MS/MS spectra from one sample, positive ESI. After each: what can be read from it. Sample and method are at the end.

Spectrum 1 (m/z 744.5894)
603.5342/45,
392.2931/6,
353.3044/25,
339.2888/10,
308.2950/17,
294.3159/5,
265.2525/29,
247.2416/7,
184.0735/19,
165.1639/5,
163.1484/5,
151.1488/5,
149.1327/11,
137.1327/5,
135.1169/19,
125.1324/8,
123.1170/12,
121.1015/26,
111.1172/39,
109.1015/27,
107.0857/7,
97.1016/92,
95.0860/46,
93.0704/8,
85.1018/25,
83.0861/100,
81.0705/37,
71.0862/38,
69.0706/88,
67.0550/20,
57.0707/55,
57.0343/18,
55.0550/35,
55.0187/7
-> Ion C42H83NO7P+, likely [M+H]+ of C42H82NO7P; structure open. (p = 0.94). It comes off at 20.3 min.
Peak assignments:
  55.0187 C3H3O+
  55.0550 C4H7+
  57.0343 C3H5O+
  57.0707 C4H9+
  67.0550 C5H7+
  69.0706 C5H9+
  71.0862 C5H11+
  81.0705 C6H9+
  83.0861 C6H11+
  85.1018 C6H13+
  93.0704 C7H9+
  95.0860 C7H11+
  97.1016 C7H13+
  107.0857 C8H11+
  109.1015 C8H13+
  111.1172 C8H15+
  121.1015 C9H13+
  123.1170 C9H15+
  125.1324 C9H17+
  135.1169 C10H15+
  137.1327 C10H17+
  149.1327 C11H17+
  151.1488 C11H19+
  163.1484 C12H19+
  165.1639 C12H21+
  184.0735 C5H15NO4P+
  294.3159 C20H40N+
  392.2931 C20H43NO4P+

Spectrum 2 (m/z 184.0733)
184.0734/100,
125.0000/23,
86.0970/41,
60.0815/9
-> Ion formula C5H15NO4P+; adduct and structure open. May be an in-source fragment. (p = 1.00). It comes off at 20.3 min.
Peak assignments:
  60.0815 C3H10N+
  86.0970 C5H12N+ (loss of H3PO4)
  125.0000 C2H6O4P+ (loss of C3H9N)
  184.0734 C5H15NO4P+ precursor

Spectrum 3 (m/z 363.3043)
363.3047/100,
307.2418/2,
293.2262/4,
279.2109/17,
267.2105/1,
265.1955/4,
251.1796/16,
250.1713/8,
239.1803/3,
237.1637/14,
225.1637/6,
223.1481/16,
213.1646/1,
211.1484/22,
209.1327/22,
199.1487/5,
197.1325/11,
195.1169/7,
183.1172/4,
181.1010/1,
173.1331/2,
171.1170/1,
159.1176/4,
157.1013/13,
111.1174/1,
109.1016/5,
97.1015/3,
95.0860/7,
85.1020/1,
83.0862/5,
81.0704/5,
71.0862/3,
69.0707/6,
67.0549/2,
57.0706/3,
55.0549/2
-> Ion formula C27H39+; adduct and structure open. (p = 0.91). It comes off at 20.0 min.
Peak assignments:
  55.0549 C4H7+
  57.0706 C4H9+
  67.0549 C5H7+
  69.0707 C5H9+
  71.0862 C5H11+
  81.0704 C6H9+
  83.0862 C6H11+
  85.1020 C6H13+
  95.0860 C7H11+
  97.1015 C7H13+
  109.1016 C8H13+
  111.1174 C8H15+
  157.1013 C12H13+
  159.1176 C12H15+
  171.1170 C13H15+
  173.1331 C13H17+
  181.1010 C14H13+
  183.1172 C14H15+
  195.1169 C15H15+
  197.1325 C15H17+
  199.1487 C15H19+
  209.1327 C16H17+
  211.1484 C16H19+
  213.1646 C16H21+
  223.1481 C17H19+
  239.1803 C18H23+
  251.1796 C19H23+
  265.1955 C20H25+ (loss of C7H14)
  279.2109 C21H27+ (loss of C6H12)
  363.3047 C27H39+ precursor

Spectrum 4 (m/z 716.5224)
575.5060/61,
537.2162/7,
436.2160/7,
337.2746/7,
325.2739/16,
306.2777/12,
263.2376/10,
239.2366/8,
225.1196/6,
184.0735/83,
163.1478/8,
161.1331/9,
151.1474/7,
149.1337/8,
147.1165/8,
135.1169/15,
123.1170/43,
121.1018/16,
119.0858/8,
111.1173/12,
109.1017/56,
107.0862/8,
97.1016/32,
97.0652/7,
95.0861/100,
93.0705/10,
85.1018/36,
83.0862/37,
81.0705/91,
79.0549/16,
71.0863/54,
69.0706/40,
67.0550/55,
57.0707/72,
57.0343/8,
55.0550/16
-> Ion formula C39H75NO8P+; adduct and structure open. Class: Glycerophospholipids. (p = 0.99). It comes off at 20.0 min.
Peak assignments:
  55.0550 C4H7+
  57.0343 C3H5O+
  57.0707 C4H9+
  67.0550 C5H7+
  69.0706 C5H9+
  71.0863 C5H11+
  79.0549 C6H7+
  81.0705 C6H9+
  83.0862 C6H11+
  85.1018 C6H13+
  93.0705 C7H9+
  95.0861 C7H11+
  97.0652 C6H9O+
  97.1016 C7H13+
  107.0862 C8H11+
  109.1017 C8H13+
  111.1173 C8H15+
  119.0858 C9H11+
  121.1018 C9H13+
  123.1170 C9H15+
  135.1169 C10H15+
  147.1165 C11H15+
  149.1337 C11H17+
  161.1331 C12H17+
  163.1478 C12H19+
  184.0735 C5H15NO4P+
  263.2376 C18H31O+
  337.2746 C21H37O3+
  575.5060 C37H67O4+

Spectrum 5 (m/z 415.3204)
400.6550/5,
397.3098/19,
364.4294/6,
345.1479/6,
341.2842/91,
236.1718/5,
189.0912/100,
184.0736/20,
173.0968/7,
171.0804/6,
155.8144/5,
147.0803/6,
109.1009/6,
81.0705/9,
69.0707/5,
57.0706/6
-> Ion formula C27H43O3+; adduct and structure open. Class: Steroids and steroid derivatives. (p = 0.97). It comes off at 19.9 min.
Candidates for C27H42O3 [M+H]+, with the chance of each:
  0.25 CCCCCCC(C)(C)c1cc(OC)c(C2C=C(CO)C3CC2C3(C)C)c(OC)c1
  0.05 14alpha-Hydroxy-5beta-cholest-7-ene-3,6-dione, CC(C)CCCC(C)C1CCC2(O)C3=CC(=O)C4CC(=O)CCC4(C)C3CCC12C
  0.04 CC(C)CCCC(C)C1CCC2C3C(O)C(=O)C4=CC(=O)CCC4(C)C3CCC12C
  0.03 CC(C)CCCC(C)C1CCC2C3C4OCC5(CC=CCC5(O)C4=O)C3CCC12C
  0.63 other
Peak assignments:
  57.0706 C4H9+
  69.0707 C5H9+
  81.0705 C6H9+
  109.1009 C8H13+
  147.0803 C10H11O+
  171.0804 C12H11O+
  173.0968 C12H13O+
  189.0912 C12H13O2+
  341.2842 C24H37O+ (loss of C3H6O2)

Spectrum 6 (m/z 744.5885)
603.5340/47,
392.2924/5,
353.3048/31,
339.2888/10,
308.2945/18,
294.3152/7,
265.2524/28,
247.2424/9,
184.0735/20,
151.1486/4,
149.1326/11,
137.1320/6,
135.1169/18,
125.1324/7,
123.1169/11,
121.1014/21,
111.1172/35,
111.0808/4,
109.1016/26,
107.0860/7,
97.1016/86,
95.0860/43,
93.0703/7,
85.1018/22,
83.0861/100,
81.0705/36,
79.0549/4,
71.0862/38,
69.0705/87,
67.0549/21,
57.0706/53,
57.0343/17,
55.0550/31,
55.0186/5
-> Ion C42H83NO7P+, likely [M+H]+ of C42H82NO7P; structure open. Class: Glycerophospholipids. (p = 0.94). It comes off at 20.4 min.
Peak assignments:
  55.0186 C3H3O+
  55.0550 C4H7+
  57.0343 C3H5O+
  57.0706 C4H9+
  67.0549 C5H7+
  69.0705 C5H9+
  71.0862 C5H11+
  79.0549 C6H7+
  81.0705 C6H9+
  83.0861 C6H11+
  85.1018 C6H13+
  93.0703 C7H9+
  95.0860 C7H11+
  97.1016 C7H13+
  107.0860 C8H11+
  109.1016 C8H13+
  111.0808 C7H11O+
  111.1172 C8H15+
  121.1014 C9H13+
  123.1169 C9H15+
  125.1324 C9H17+
  135.1169 C10H15+
  149.1326 C11H17+
  151.1486 C11H19+
  184.0735 C5H15NO4P+
  247.2424 C18H31+

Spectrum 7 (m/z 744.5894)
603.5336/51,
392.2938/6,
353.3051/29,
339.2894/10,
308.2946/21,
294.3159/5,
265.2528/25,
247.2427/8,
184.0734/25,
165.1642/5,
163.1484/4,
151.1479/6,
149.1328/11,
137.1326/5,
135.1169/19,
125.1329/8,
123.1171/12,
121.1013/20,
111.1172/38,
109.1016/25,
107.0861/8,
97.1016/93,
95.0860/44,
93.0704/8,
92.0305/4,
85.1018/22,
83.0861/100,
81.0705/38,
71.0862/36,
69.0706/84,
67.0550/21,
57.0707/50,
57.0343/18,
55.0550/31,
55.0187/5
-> Ion C42H83NO7P+, likely [M+H]+ of C42H82NO7P; structure open. (p = 0.94). It comes off at 19.9 min.
Peak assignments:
  55.0187 C3H3O+
  55.0550 C4H7+
  57.0343 C3H5O+
  57.0707 C4H9+
  67.0550 C5H7+
  69.0706 C5H9+
  71.0862 C5H11+
  81.0705 C6H9+
  83.0861 C6H11+
  85.1018 C6H13+
  93.0704 C7H9+
  95.0860 C7H11+
  97.1016 C7H13+
  107.0861 C8H11+
  109.1016 C8H13+
  111.1172 C8H15+
  121.1013 C9H13+
  123.1171 C9H15+
  125.1329 C9H17+
  135.1169 C10H15+
  137.1326 C10H17+
  149.1328 C11H17+
  151.1479 C11H19+
  163.1484 C12H19+
  165.1642 C12H21+
  184.0734 C5H15NO4P+
  247.2427 C18H31+
  265.2528 C18H33O+
  294.3159 C20H40N+
  392.2938 C20H43NO4P+

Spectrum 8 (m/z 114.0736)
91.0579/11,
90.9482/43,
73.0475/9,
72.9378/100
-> No annotation. It comes off at 20.2 min.

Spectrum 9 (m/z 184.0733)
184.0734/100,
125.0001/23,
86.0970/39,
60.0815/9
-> Ion formula C5H15NO4P+; adduct and structure open. May be an in-source fragment. (p = 1.00). It comes off at 20.1 min.
Peak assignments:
  60.0815 C3H10N+
  86.0970 C5H12N+ (loss of H3PO4)
  125.0001 C2H6O4P+ (loss of C3H9N)
  184.0734 C5H15NO4P+ precursor

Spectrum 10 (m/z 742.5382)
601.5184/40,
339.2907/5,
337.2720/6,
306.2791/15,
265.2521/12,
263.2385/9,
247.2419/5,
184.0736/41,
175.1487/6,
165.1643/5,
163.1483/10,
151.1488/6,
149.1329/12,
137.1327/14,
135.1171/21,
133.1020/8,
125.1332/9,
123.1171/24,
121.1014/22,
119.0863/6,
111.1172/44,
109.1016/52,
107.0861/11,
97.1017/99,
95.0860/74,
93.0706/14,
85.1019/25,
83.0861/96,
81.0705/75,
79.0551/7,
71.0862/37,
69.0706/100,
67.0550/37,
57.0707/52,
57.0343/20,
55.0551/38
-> Ion formula C41H77NO8P+; adduct and structure open. Class: Glycerophospholipids. (p = 1.00). It comes off at 20.2 min.
Peak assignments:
  55.0551 C4H7+
  57.0343 C3H5O+
  57.0707 C4H9+
  67.0550 C5H7+
  69.0706 C5H9+
  71.0862 C5H11+
  79.0551 C6H7+
  81.0705 C6H9+
  83.0861 C6H11+
  85.1019 C6H13+
  93.0706 C7H9+
  95.0860 C7H11+
  97.1017 C7H13+
  107.0861 C8H11+
  109.1016 C8H13+
  111.1172 C8H15+
  119.0863 C9H11+
  121.1014 C9H13+
  123.1171 C9H15+
  125.1332 C9H17+
  133.1020 C10H13+
  135.1171 C10H15+
  137.1327 C10H17+
  149.1329 C11H17+
  151.1488 C11H19+
  163.1483 C12H19+
  165.1643 C12H21+
  175.1487 C13H19+
  184.0736 C5H15NO4P+
  263.2385 C18H31O+
  339.2907 C21H39O3+

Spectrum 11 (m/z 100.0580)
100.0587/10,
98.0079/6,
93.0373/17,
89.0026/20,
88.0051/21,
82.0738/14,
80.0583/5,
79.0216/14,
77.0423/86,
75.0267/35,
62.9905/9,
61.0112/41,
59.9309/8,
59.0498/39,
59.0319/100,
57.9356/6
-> Not annotated. It comes off at 20.3 min.

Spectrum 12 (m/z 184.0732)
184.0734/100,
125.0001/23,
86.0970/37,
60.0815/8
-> Ion formula C5H15NO4P+; adduct and structure open. (p = 1.00). It comes off at 20.4 min.
Peak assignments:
  60.0815 C3H10N+
  86.0970 C5H12N+ (loss of H3PO4)
  125.0001 C2H6O4P+ (loss of C3H9N)
  184.0734 C5H15NO4P+ precursor

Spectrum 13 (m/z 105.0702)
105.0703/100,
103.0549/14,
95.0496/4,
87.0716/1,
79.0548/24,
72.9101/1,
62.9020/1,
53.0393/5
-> Ion formula C8H9+; adduct and structure open. (p = 1.00). It comes off at 20.4 min.
Peak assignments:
  53.0393 C4H5+ (loss of C4H4)
  79.0548 C6H7+ (loss of C2H2)
  105.0703 C8H9+ precursor

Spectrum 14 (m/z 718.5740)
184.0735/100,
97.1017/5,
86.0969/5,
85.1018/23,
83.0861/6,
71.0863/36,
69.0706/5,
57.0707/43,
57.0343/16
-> Level 3: PC O-32:1 | C40H80NO7P | [M+H]+. It comes off at 20.3 min.
Peak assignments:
  57.0343 C3H5O+
  57.0707 C4H9+
  69.0706 C5H9+
  71.0863 C5H11+
  83.0861 C6H11+
  85.1018 C6H13+
  86.0969 C5H12N+
  97.1017 C7H13+
  184.0735 C5H15NO4P+

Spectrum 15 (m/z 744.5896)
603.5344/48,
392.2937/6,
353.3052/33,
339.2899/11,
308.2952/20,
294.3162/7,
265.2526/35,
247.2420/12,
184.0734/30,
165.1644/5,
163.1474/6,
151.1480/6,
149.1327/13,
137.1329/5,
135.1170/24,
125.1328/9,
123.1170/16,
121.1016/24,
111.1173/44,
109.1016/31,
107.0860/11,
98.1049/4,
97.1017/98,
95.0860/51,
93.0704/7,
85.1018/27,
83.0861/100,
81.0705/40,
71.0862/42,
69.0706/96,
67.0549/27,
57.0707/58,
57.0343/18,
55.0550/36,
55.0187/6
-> Ion C42H83NO7P+, likely [M+H]+ of C42H82NO7P; structure open. (p = 0.94). It comes off at 20.1 min.
Peak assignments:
  55.0187 C3H3O+
  55.0550 C4H7+
  57.0343 C3H5O+
  57.0707 C4H9+
  67.0549 C5H7+
  69.0706 C5H9+
  71.0862 C5H11+
  81.0705 C6H9+
  83.0861 C6H11+
  85.1018 C6H13+
  93.0704 C7H9+
  95.0860 C7H11+
  97.1017 C7H13+
  107.0860 C8H11+
  109.1016 C8H13+
  111.1173 C8H15+
  121.1016 C9H13+
  123.1170 C9H15+
  125.1328 C9H17+
  135.1170 C10H15+
  137.1329 C10H17+
  149.1327 C11H17+
  151.1480 C11H19+
  165.1644 C12H21+
  184.0734 C5H15NO4P+
  294.3162 C20H40N+
  308.2952 C20H38NO+
  339.2899 C21H39O3+
  392.2937 C20H43NO4P+

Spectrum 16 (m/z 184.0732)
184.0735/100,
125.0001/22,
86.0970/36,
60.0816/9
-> Ion formula C5H15NO4P+; adduct and structure open. May be an in-source fragment. (p = 1.00). It comes off at 19.9 min.
Peak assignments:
  60.0816 C3H10N+
  86.0970 C5H12N+ (loss of H3PO4)
  125.0001 C2H6O4P+ (loss of C3H9N)
  184.0735 C5H15NO4P+ precursor

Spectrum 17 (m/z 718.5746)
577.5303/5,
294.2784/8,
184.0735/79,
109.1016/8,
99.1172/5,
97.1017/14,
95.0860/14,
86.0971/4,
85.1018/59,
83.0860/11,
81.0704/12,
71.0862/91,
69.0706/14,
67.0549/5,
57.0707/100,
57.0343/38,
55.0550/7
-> Level 3: PC O-32:1 | C40H80NO7P | [M+H]+. It comes off at 20.1 min.
Peak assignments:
  55.0550 C4H7+
  57.0343 C3H5O+
  57.0707 C4H9+
  67.0549 C5H7+
  69.0706 C5H9+
  71.0862 C5H11+
  81.0704 C6H9+
  83.0860 C6H11+
  85.1018 C6H13+
  86.0971 C5H12N+
  95.0860 C7H11+
  97.1017 C7H13+
  99.1172 C7H15+
  109.1016 C8H13+
  184.0735 C5H15NO4P+

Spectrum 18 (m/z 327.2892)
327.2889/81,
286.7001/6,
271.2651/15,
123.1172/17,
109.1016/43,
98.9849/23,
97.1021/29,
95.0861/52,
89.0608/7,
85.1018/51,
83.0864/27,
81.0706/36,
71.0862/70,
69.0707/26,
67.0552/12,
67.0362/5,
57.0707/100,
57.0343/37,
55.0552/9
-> Lipid MG 17:0 (C20H40O4, [M+H-H2O]+); chains and positions are not fixed. (p = 0.94). It comes off at 20.1 min.
Peak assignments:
  55.0552 C4H7+
  57.0343 C3H5O+
  57.0707 C4H9+
  67.0552 C5H7+
  69.0707 C5H9+
  71.0862 C5H11+
  81.0706 C6H9+
  83.0864 C6H11+
  85.1018 C6H13+
  95.0861 C7H11+
  97.1021 C7H13+
  109.1016 C8H13+
  123.1172 C9H15+
  271.2651 C17H35O2+ (loss of C3H4O)
  327.2889 C20H39O3+ precursor

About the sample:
Species: Caenorhabditis elegans
Instrument: Q Exactive HF
Preparation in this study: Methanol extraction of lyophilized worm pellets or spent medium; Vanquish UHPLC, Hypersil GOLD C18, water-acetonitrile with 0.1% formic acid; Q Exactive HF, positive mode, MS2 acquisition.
Material: worm body (endo-metabolome)
Method: MS2 acquisition: top5
Genotype: glo-1 null mutant
Project: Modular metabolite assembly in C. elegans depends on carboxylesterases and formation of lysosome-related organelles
